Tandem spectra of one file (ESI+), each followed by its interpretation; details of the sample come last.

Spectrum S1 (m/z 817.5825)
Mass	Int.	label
135.1212	38
145.1029	27
161.1352	28
180.0960	27
185.1332	33
193.1234	27
215.1793	35
242.1986	24
245.1542	36
247.1751	28
261.1870	35
281.1940	27
319.2448	24
337.2555	43	C24H33O+
338.2604	30
353.2493	43	C24H33O2+
355.2650	999	C24H35O2+
356.2709	158
371.2583	72	C24H35O3+
372.2614	48
373.2766	706	C24H37O3+
374.2783	198
375.2812	46
387.2533	36
388.2567	45
389.2717	96	C24H37O4+
391.2823	161
392.2903	55
405.1950	33
405.2699	59	C24H37O5+
407.2772	64	C31H35+
408.2829	23
799.5706	32
801.5640	23
815.5560	37
817.5858	208	precursor
Call: Tentative composition C48H81O10+. (p = 0.72). Observed at 4.9 min.
Candidates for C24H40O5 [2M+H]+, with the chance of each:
  30% cholic acid, CC(CCC(=O)O)C1CCC2C3C(O)CC4CC(O)CCC4(C)C3CC(O)C12C
  70% other

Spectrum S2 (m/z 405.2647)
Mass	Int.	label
131.0862	97	C10H11+
133.1049	101
145.1015	108	C11H13+
157.1025	148	C12H13+
159.1199	117	C12H15+
161.1328	214	C12H17+
171.1175	119	C13H15+
181.1014	99	C14H13+
188.1219	88
195.1205	198	C15H15+
197.1401	113
199.1475	108	C15H19+
210.1368	104
225.1206	90
225.1606	108
245.1655	97
253.2022	90
257.1555	124	C17H21O2+
268.1823	95
275.1708	88
333.2209	91	C24H29O+
351.2346	479	C24H31O2+
352.2102	90
352.2401	146
353.2489	320
355.2701	110
369.2477	653	C24H33O3+
370.2445	188
371.1912	99
371.2596	461
385.2445	99
385.2739	117
387.2566	999	C24H35O4+
388.2510	95
403.2489	88
405.2668	666	precursor
Call: Composition C24H37O5+; not identified further. (p = 0.98). Observed at 4.9 min.

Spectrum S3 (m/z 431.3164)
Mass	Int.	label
101.0598	85	C5H9O2+
121.1009	57	C9H13+
129.0556	94	C6H9O3+
135.1172	60	C10H15+
145.1022	101	C11H13+
147.1177	107	C11H15+
149.1339	56	C11H17+
151.1138	55	C10H15O+
157.1024	77	C12H13+
159.1187	163	C12H15+
161.1362	51
162.1142	52
163.1556	51
173.1330	61	C13H17+
175.1487	64	C13H19+
187.1524	84
199.1503	59	C15H19+
211.1510	62	C16H19+
239.1755	57
253.1991	165	C19H25+
255.2147	466	C19H27+
271.2050	87	C19H27O+
272.2117	82
273.2239	174	C19H29O+
285.2576	98	C21H33+
331.2357	57
377.2830	49	C27H37O+
395.2958	370	C27H39O2+
396.2981	130
411.2903	62
413.3059	801	C27H41O3+
414.3099	191
415.3209	78
417.3398	65
429.2469	77
431.3160	999	precursor
Call: Composition C27H43O4+; not identified further. (p = 0.96). Observed at 4.5 min.

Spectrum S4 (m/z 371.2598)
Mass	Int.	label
93.0686	39
121.0992	58
131.0876	52	C10H11+
147.1172	44	C11H15+
157.1012	54	C12H13+
159.1212	72
169.1040	37	C13H13+
171.1192	39	C13H15+
173.1369	39
183.1171	64	C14H15+
185.1329	49	C14H17+
195.1146	48
197.1280	51
211.1510	103	C16H19+
225.1686	57
226.1705	42
229.1590	42	C16H21O+
237.1639	57	C18H21+
239.1824	36	C18H23+
240.1884	51
245.1564	53	C16H21O2+
247.1773	39
252.1889	42
259.1728	39	C17H23O2+
311.2066	49	C21H27O2+
325.2548	50	C23H33O+
335.2386	109	C24H31O+
341.2523	70	C23H33O2+
343.2606	43
351.2321	46
353.2485	694	C24H33O2+
354.2516	235
355.2618	71
369.2304	47
369.2601	40
371.2607	999	precursor
Call: Composition C24H35O3+; not identified further. May be an in-source fragment. (p = 0.99). Observed at 4.2 min.

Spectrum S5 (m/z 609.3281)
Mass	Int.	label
180.1022	373	C10H14NO2+
181.1020	103	C14H13+
195.0824	94	C14H11O+
245.1357	106	C19H17+
271.1150	84	C20H15O+
271.1440	86
285.1653	152
289.1493	158	C18H17N4+
301.1565	242
305.1893	135
329.1547	84
331.1646	120
343.1660	441
344.1751	550
345.1792	248
359.1635	515
360.1608	215
408.2359	93	C24H30N3O3+
464.2226	126
466.2367	335
467.2172	139	C26H31N2O6+
467.2516	213
468.2511	999	C26H34N3O5+
469.2492	181
470.2618	103	C27H36NO6+
484.2432	129	C26H34N3O6+
485.2618	91	C28H37O7+
486.2639	139
585.2951	84
589.2992	158
591.3147	452
592.3107	193	C33H42N3O7+
593.3331	380
594.3387	151
607.3197	408
609.3308	941	precursor
Call: Ion C33H45N4O7+, likely [M+H]+ of C33H44N4O7; structure open. (p = 0.90). Observed at 3.9 min.
Candidates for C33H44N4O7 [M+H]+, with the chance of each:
  15% C=CC1=C(C)C(Cc2[nH]c(Cc3[nH]c(CC4NC(=O)C(C)C4CCO)c(C)c3CCC(=O)O)c(CCC(=O)O)c2C)NC1=O
  3% C=CC1=C(C)C(C(O)C2NC(=Cc3[nH]c(CC4NC(=O)C(C)C4CC)c(C)c3CCC(=O)O)C(CCC(=O)O)=C2C)NC1=O (in silico)
  82% other

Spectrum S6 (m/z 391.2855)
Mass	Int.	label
95.0872	66	C7H11+
119.0871	77	C9H11+
133.1044	93
135.1185	82	C10H15+
145.1028	108	C11H13+
147.1175	150	C11H15+
149.1325	57	C11H17+
157.1030	113	C12H13+
159.1175	62	C12H15+
161.1361	90
163.1132	54	C11H15O+
175.1127	62	C12H15O+
183.1182	74	C14H15+
185.1357	112	C14H17+
187.1528	88
199.1509	129	C15H19+
211.1512	62	C16H19+
213.1681	72
215.1823	86	C16H23+
239.1826	58
311.2090	67
313.2158	75	C21H29O2+
319.2440	66	C24H31+
335.2370	111
336.2411	72
337.2544	74	C24H33O+
338.2603	77
353.2514	392
354.2532	105
355.2653	999	C24H35O2+
356.2682	303
371.2647	347
372.2617	99
373.2765	722	C24H37O3+
374.2788	113
389.2708	827
Call: Composition C24H39O4+; not identified further. (p = 1.00). Observed at 4.7 min.

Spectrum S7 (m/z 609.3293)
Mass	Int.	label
124.0777	44	C7H10NO+
126.0906	45
148.0776	388	C9H10NO+
149.0817	42
150.0933	171	C9H12NO+
166.0886	999	C9H12NO2+
167.0902	97
168.1036	330	C9H14NO2+
169.1072	43
180.1040	898	C10H14NO2+
181.1085	103
259.1827	56	C16H23N2O+
273.1643	148
275.1736	68	C11H23N4O4+
287.1412	57	C16H19N2O3+
291.1735	614
292.1757	123
293.1898	530
294.1908	59
299.1436	60
301.1578	149
302.1642	50
303.1702	190
304.1743	60
305.1511	130
305.1869	112
319.1702	52
341.1499	57
359.1649	94
464.2202	42
482.2312	57
484.2469	87
571.2577	54
589.2972	58
607.3085	305
609.3303	667	precursor
Call: Ion C33H45N4O7+, likely [M+H]+ of C33H44N4O7; structure open. (p = 0.93). Observed at 5.0 min.

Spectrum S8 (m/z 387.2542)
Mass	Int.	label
107.0853	97	C8H11+
131.0886	77
133.1011	73	C10H13+
145.1013	129	C11H13+
147.1164	76	C11H15+
157.1029	165	C12H13+
171.1178	87	C13H15+
173.0990	166	C12H13O+
175.1089	95
183.1185	92	C14H15+
195.1225	89
199.1509	76	C15H19+
207.1175	76	C16H15+
209.1346	79	C16H17+
211.1480	93	C16H19+
213.1652	274	C16H21+
215.1839	75
227.1439	111	C16H19O+
247.1742	144
273.1855	92	C18H25O2+
286.1918	81
299.1989	117
333.2209	145	C24H29O+
335.2388	155
341.2509	81	C23H33O2+
351.2358	527	C24H31O2+
352.2448	94
353.2504	296
354.2524	93
355.2636	120
369.2435	489	C24H33O3+
370.2474	145
371.2598	255
372.2607	141
385.2406	87
387.2544	999	precursor
Call: Composition C24H35O4+; not identified further. (p = 0.95). Observed at 4.4 min.

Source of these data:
Organism or sample type: Mus musculus
MS platform: maXis
Preparation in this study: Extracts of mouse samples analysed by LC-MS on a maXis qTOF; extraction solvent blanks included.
Model: MUP-uPA
Genotype: Cd8a knockout
Title: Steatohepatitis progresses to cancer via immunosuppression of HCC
Tags: HCC, NAFLD, NASH
Accession: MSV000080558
